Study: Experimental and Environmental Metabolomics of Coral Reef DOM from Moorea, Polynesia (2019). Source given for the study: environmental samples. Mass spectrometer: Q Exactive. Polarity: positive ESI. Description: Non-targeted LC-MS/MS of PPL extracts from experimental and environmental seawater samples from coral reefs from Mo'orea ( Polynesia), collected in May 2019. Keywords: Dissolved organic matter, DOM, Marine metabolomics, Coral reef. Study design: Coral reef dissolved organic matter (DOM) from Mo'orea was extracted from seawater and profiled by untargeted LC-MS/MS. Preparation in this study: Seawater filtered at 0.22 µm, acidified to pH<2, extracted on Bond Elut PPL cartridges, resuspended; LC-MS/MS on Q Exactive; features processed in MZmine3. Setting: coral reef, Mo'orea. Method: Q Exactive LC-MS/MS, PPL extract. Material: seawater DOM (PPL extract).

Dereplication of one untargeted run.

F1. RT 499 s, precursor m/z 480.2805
(81.0701,13.2) (C6H9+)
(83.0858,4.2) (C6H11+)
(87.0442,5.3) (C4H7O2+)
(89.0598,8.3) (C4H9O2+)
(95.0857,5.6) (C7H11+)
(99.0441,100.0) (C5H7O2+)
(99.0805,11.4) (C6H11O+)
(107.0855,5.9) (C8H11+)
(109.0648,4.5) (C7H9O+)
(109.1012,6.2) (C8H13+)
(121.1013,4.9)
(133.0859,4.0)
(133.1013,4.6) (C10H13+)
(143.1070,6.5) (C8H15O2+)
(187.1329,4.7) (C10H19O3+)
(215.1267,7.7)
(259.1538,11.1) (C13H23O5+)
(357.1921,6.5)
Annotation: C22H42NO10+; most likely C22H38O10 as [M+NH4]+. No structure assigned. (p = 0.94)

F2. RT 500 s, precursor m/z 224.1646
(150.0913,3.4) (C9H12NO+ (C4H10O lost))
(152.1070,5.1) (C9H14NO+ (C4H8O lost))
(163.0992,4.2)
(164.1070,27.9) (C10H14NO+ (C3H8O lost))
(178.1225,5.9) (C11H16NO+ (C2H6O lost))
(206.1539,83.0) (C13H20NO+ (H2O lost))
(224.1645,100.0) (C13H22NO2+ (precursor))
Annotation: C13H22NO2+; most likely C13H21NO2 as [M+H]+. No structure assigned. (p = 0.86)

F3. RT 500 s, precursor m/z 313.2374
(81.0701,37.1) (C6H9+)
(85.1013,100.0) (C6H13+)
(93.0699,30.5) (C7H9+)
(95.0856,49.3) (C7H11+)
(107.0856,27.0) (C8H11+)
(109.1013,19.7) (C8H13+)
(113.0961,98.0) (C7H13O+)
(121.1012,45.4)
(139.1118,29.2) (C9H15O+)
(141.1274,19.3) (C9H17O+)
(147.1169,22.8) (C11H15+)
(149.0962,20.2) (C10H13O+)
(155.1066,26.1) (C9H15O2+)
(165.1275,36.8) (C11H17O+)
(167.1068,18.4) (C10H15O2+)
(183.1380,25.2) (C11H19O2+)
(277.2163,62.4) (C18H29O2+ (2 H2O lost))
(295.2270,86.1) (C18H31O3+ (H2O lost))
Annotation: Ion formula C18H33O4+; adduct and structure open. (p = 0.99).
Candidates for C18H32O4 [M+H]+, with the chance of each: 10,12-dioxooctadecanoic acid, CCCCCCC(=O)CC(=O)CCCCCCCCC(=O)O, p=13%; not listed, p=87%

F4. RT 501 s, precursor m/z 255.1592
(81.0701,15.9) (C6H9+)
(93.0699,14.6) (C7H9+)
(95.0855,16.1) (C7H11+)
(107.0856,17.1) (C8H11+)
(109.1013,12.8) (C8H13+)
(111.0805,15.5) (C7H11O+)
(121.1012,14.8)
(135.1168,13.1) (C10H15+)
(149.1325,18.7) (C11H17+)
(159.1169,13.4) (C12H15+ (C2H8O4 lost))
(177.1274,27.4) (C12H17O+ (C2H6O3 lost))
(181.0860,17.3) (C10H13O3+ (C4H10O lost))
(195.1380,100.0) (C12H19O2+ (C2H4O2 lost))
(199.0965,19.2) (C10H15O4+ (C4H8 lost))
(205.1224,12.9) (C13H17O2+ (CH6O2 lost))
(237.1487,24.1) (C14H21O3+ (H2O lost))
(237.1850,16.5)
(255.1596,21.8) (C14H23O4+ (precursor))
Annotation: C14H23O4+; most likely C14H22O4 as [M+H]+. No structure assigned. (p = 0.71)

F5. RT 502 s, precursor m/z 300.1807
(119.0855,7.8) (C9H11+)
(147.1168,6.6) (C11H15+)
(149.0962,5.5) (C10H13O+)
(159.1169,32.6) (C12H15+)
(161.1325,13.7) (C12H17+)
(163.1118,7.8) (C11H15O+)
(165.0910,12.3) (C10H13O2+)
(177.1273,16.2) (C12H17O+)
(187.1117,13.2) (C13H15O+)
(189.1274,25.7) (C13H17O+)
(191.1066,8.9) (C12H15O2+)
(205.1223,100.0) (C13H17O2+ (C2H9NO3 lost))
(207.1379,16.0) (C13H19O2+ (C2H7NO3 lost))
(233.1172,13.6) (C14H17O3+ (CH9NO2 lost))
(237.1485,49.6) (C14H21O3+ (CH5NO2 lost))
(251.1279,43.8) (C14H19O4+ (CH7NO lost))
(269.1383,11.5) (C14H21O5+ (CH5N lost))
(283.1540,25.1) (C15H23O5+ (NH3 lost))
Annotation: C15H26NO5+; most likely C15H22O5 as [M+NH4]+. No structure assigned. (p = 0.99)

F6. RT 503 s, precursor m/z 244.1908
(81.0700,7.4) (C6H9+)
(83.0857,8.7) (C6H11+)
(93.0699,7.7) (C7H9+)
(95.0855,4.6) (C7H11+)
(97.0648,3.9)
(107.0855,7.2) (C8H11+)
(109.1012,4.2) (C8H13+)
(111.0804,4.1) (C7H11O+)
(121.1012,6.1)
(135.1168,4.3) (C10H15+)
(149.1325,30.2) (C11H17+ (C2H9NO3 lost))
(159.1169,5.9) (C12H15+ (CH11NO3 lost))
(166.1591,22.6) (C11H20N+ (C2H6O3 lost))
(167.1431,13.6) (C11H19O+ (C2H7NO2 lost))
(177.1273,3.9)
(184.1696,4.6) (C11H22NO+ (C2H4O2 lost))
(194.1539,11.5) (C12H20NO+ (CH6O2 lost))
(212.1645,100.0) (C12H22NO2+ (CH4O lost))
Annotation: C13H26NO3+; most likely C13H25NO3 as [M+H]+. No structure assigned. (p = 1.00)

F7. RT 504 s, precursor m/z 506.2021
(149.0234,91.8) (C8H5O3+)
(161.0597,3.6)
(189.0547,4.9) (C11H9O3+)
(207.0652,70.8) (C11H11O4+)
(265.1071,100.0) (C14H17O5+)
Annotation: C25H32NO10+; most likely C25H28O10 as [M+NH4]+. No structure assigned. (p = 0.96).
Candidates for C25H28O10 [M+NH4]+, with the chance of each: CC(O)COC(=O)c1ccc(C(=O)OCC(C)OC(=O)c2ccc(C(=O)OCC(C)O)cc2)cc1, p=6%; CC(O)COC(=O)c1ccccc1C(=O)OCC(C)OC(=O)c1ccccc1C(=O)OCC(C)O (in silico), p=4%; not listed, p=90%

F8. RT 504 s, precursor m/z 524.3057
(81.0701,8.8) (C6H9+)
(87.0442,5.4) (C4H7O2+)
(89.0598,24.5) (C4H9O2+)
(95.0857,3.3)
(99.0441,100.0) (C5H7O2+)
(99.0804,6.5) (C6H11O+)
(107.0856,3.6)
(109.1013,3.3)
(133.0860,32.1) (C6H13O3+)
(135.0807,4.7) (C9H11O+)
(173.0961,5.7) (C12H13O+)
(209.1168,3.5)
(231.1584,3.3)
(303.1804,11.0) (C15H27O6+)
(357.1910,11.2)
Annotation: C24H46NO11+; most likely C24H42O11 as [M+NH4]+. No structure assigned. (p = 0.95)

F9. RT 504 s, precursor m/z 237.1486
(83.0493,22.5) (C5H7O+)
(83.0857,21.2) (C6H11+)
(95.0855,21.1) (C7H11+)
(107.0855,32.4) (C8H11+)
(109.1012,25.2) (C8H13+)
(111.0441,20.4) (C6H7O2+)
(121.1012,29.1)
(137.0961,19.8) (C9H13O+)
(149.1326,31.8) (C11H17+ (C3H4O3 lost))
(159.1169,29.2) (C12H15+ (C2H6O3 lost))
(161.0962,20.3) (C11H13O+ (C3H8O2 lost))
(177.1274,39.6) (C12H17O+ (C2H4O2 lost))
(179.1067,56.1) (C11H15O2+ (C3H6O lost))
(191.1431,21.8) (C13H19O+ (CH2O2 lost))
(193.1048,19.7)
(195.1380,57.2) (C12H19O2+ (C2H2O lost))
(219.1382,29.0) (C14H19O2+ (H2O lost))
(237.1490,100.0) (C14H21O3+ (precursor))
Annotation: Ion formula C14H21O3+; adduct and structure open. (p = 1.00)

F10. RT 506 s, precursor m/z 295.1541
(79.0545,22.8) (C6H7+)
(95.0856,14.5) (C7H11+)
(107.0855,20.2) (C8H11+)
(109.1012,13.4) (C8H13+)
(111.1169,100.0) (C8H15+)
(119.0856,14.1) (C9H11+)
(121.1012,14.2)
(123.0805,16.2) (C8H11O+)
(129.1274,42.9) (C8H17O+)
(149.0235,14.3) (C8H5O3+)
(163.1118,14.6) (C11H15O+)
(167.0340,44.7) (C8H7O4+)
(249.0916,13.7)
(249.1483,17.6) (C15H21O3+ (CH2O2 lost))
(259.1696,14.1)
(277.1442,23.9) (C16H21O4+ (H2O lost))
(277.1803,18.2)
(295.1544,14.3) (C16H23O5+ (precursor))
Annotation: Ion formula C16H23O5+; adduct and structure open. (p = 1.00)

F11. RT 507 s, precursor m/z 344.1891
(81.0701,3.8)
(91.0542,3.4)
(95.0856,4.5) (C7H11+)
(105.0699,5.0) (C8H9+)
(107.0492,33.8) (C7H7O+)
(121.0648,13.7) (C8H9O+)
(133.0648,10.9) (C9H9O+)
(135.0804,5.7) (C9H11O+)
(147.0804,15.3) (C10H11O+)
(161.0962,10.4) (C11H13O+)
(201.0732,12.4)
(213.0578,3.6)
(219.0839,5.1)
(309.1511,11.4) (C17H25O3S+ (H2O + NH3 lost))
(327.1626,100.0) (C17H27O4S+ (NH3 lost))
Annotation: Ion formula C17H30NO4S+; adduct and structure open. (p = 0.99)

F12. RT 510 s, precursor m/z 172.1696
(101.1156,0.6)
(109.1013,4.8) (C8H13+ (C2H9NO lost))
(116.1071,17.9) (C6H14NO+ (C4H8 lost))
(130.1591,18.7) (C8H20N+ (C2H2O lost))
(130.9663,0.6)
(148.9772,0.7)
(155.1068,0.9)
(172.1697,100.0) (C10H22NO+ (precursor))
Annotation: C10H22NO+; most likely C10H21NO as [M+H]+. No structure assigned. (p = 0.96).
Candidates for C10H21NO [M+H]+, with the chance of each: N,N-Dibutylacetamide, CCCCN(CCCC)C(C)=O, p=14%; not listed, p=86%

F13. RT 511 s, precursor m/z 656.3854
(81.0701,4.7) (C6H9+)
(87.0442,4.1) (C4H7O2+)
(89.0598,21.9) (C4H9O2+)
(99.0441,100.0) (C5H7O2+)
(99.0805,5.5) (C6H11O+)
(133.0860,18.3) (C6H13O3+)
(143.0704,5.2) (C7H11O3+)
(401.2175,5.5)
Annotation: C30H58NO14+; most likely C30H54O14 as [M+NH4]+. No structure assigned. (p = 0.99)

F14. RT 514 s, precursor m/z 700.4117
(81.0702,5.4) (C6H9+)
(87.0442,6.1) (C4H7O2+)
(89.0598,29.3) (C4H9O2+)
(99.0442,100.0) (C5H7O2+)
(99.0804,4.7) (C6H11O+)
(133.0860,16.8) (C6H13O3+)
(143.0704,5.4) (C7H11O3+)
(177.1124,4.7) (C8H17O4+)
(231.1222,3.0)
(401.2176,6.4)
Annotation: C32H62NO15+; most likely C32H58O15 as [M+NH4]+. No structure assigned. (p = 0.99)

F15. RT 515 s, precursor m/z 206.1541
(100.0757,28.5) (C5H10NO+)
(105.0699,3.6) (C8H9+)
(133.0648,84.3) (C9H9O+ (C4H11N lost))
(206.1540,100.0) (C13H20NO+ (precursor))
Annotation: C13H20NO+; most likely C13H19NO as [M+H]+. No structure assigned. (p = 0.99)

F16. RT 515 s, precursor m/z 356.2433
(83.0493,4.1) (C5H7O+)
(86.0602,28.7)
(95.0857,4.0) (C7H11+)
(98.0965,6.2)
(109.1013,4.3) (C8H13+)
(111.0441,14.2) (C6H7O2+)
(115.0755,5.1) (C6H11O2+)
(116.1071,31.5)
(119.0857,5.3) (C9H11+)
(129.0546,5.2) (C6H9O3+)
(143.1068,8.2) (C8H15O2+)
(187.0965,4.6) (C9H15O4+)
(214.1803,13.0) (C12H24NO2+)
(226.1442,10.4) (C12H20NO3+)
(258.1703,100.0) (C13H24NO4+ (C6H10O lost))
(303.1957,4.1) (C19H27O3+ (2 H2O + NH3 lost))
(321.2068,4.3) (C19H29O4+ (H2O + NH3 lost))
(356.2486,4.8)
Annotation: Ion formula C19H34NO5+; adduct and structure open. (p = 0.93)

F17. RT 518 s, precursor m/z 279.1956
(107.0855,11.8) (C8H11+)
(121.1012,10.2)
(135.0805,10.5) (C9H11O+)
(145.1012,20.1) (C11H13+)
(149.0962,39.7) (C10H13O+)
(159.1169,12.7) (C12H15+)
(163.1118,25.8) (C11H15O+)
(187.1481,11.2) (C14H19+ (C3H8O3 lost))
(191.1067,14.2) (C12H15O2+ (C5H12O lost))
(201.1638,10.7) (C15H21+ (C2H6O3 lost))
(203.1431,9.9) (C14H19O+ (C3H8O2 lost))
(205.1225,20.8) (C13H17O2+ (C4H10O lost))
(205.1587,27.1) (C14H21O+ (C3H6O2 lost))
(219.1743,16.9) (C15H23O+ (C2H4O2 lost))
(223.1330,12.8) (C13H19O3+ (C4H8 lost))
(247.1694,42.4) (C16H23O2+ (CH4O lost))
(261.1846,9.9) (C17H25O2+ (H2O lost))
(279.1954,100.0) (C17H27O3+ (precursor))
Annotation: Ion formula C17H27O3+; adduct and structure open. (p = 1.00)

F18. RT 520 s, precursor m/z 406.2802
(81.0701,15.6) (C6H9+)
(93.0699,9.7) (C7H9+)
(95.0856,11.1) (C7H11+)
(99.0805,11.0) (C6H11O+)
(109.0649,22.8) (C7H9O+)
(121.1012,12.0)
(123.0805,25.9) (C8H11O+)
(125.0962,11.7) (C8H13O+)
(127.0754,14.4) (C7H11O2+)
(149.0963,17.7) (C10H13O+)
(221.1535,11.8) (C14H21O2+)
(251.1643,11.3)
(273.1853,23.5) (C18H25O2+)
(291.1956,100.0) (C18H27O3+)
(300.2899,56.3) (C18H38NO2+)
(305.2114,37.2) (C19H29O3+)
(323.2219,21.4) (C19H31O4+ (CH9NO3 lost))
(344.3161,24.9)
Annotation: Ion formula C20H40NO7+; adduct and structure open. (p = 0.98)

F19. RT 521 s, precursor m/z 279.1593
(95.0856,7.8) (C7H11+)
(107.0857,6.9) (C8H11+)
(119.0856,8.3) (C9H11+)
(133.1012,8.9) (C10H13+)
(145.1012,7.6) (C11H13+)
(149.0962,7.9) (C10H13O+)
(159.1169,6.9) (C12H15+)
(163.0755,12.8) (C10H11O2+)
(197.1326,26.9) (C15H17+ (CH6O4 lost))
(205.1224,100.0) (C13H17O2+ (C3H6O2 lost))
(219.1382,15.0) (C14H19O2+ (C2H4O2 lost))
(225.1276,27.0) (C16H17O+ (3 H2O lost))
(233.1173,6.9) (C14H17O3+ (C2H6O lost))
(233.1534,8.1) (C15H21O2+ (CH2O2 lost))
(243.1381,15.4) (C16H19O2+ (2 H2O lost))
(247.1332,7.1) (C15H19O3+ (CH4O lost))
(261.1488,10.1) (C16H21O3+ (H2O lost))
(279.1594,15.3) (C16H23O4+ (precursor))
Annotation: C16H23O4+; most likely C16H22O4 as [M+H]+. No structure assigned. (p = 0.83)

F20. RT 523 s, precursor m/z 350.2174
(81.0701,11.0) (C6H9+)
(95.0856,14.3) (C7H11+)
(107.0857,10.2) (C8H11+)
(109.1012,10.0) (C8H13+)
(121.1013,13.5)
(129.0183,79.5) (C5H5O4+)
(131.1068,100.0) (C7H15O2+)
(185.0810,57.5) (C9H13O4+)
(193.0860,10.0)
(269.1559,11.5)
(269.1869,10.4)
(287.1646,11.4)
(297.1486,11.7)
(297.1852,10.4)
(315.1592,21.5)
(315.1958,21.8)
(333.1698,37.5)
(333.2068,12.2)
Annotation: C16H32NO7+; most likely C16H28O7 as [M+NH4]+. No structure assigned. (p = 0.93)
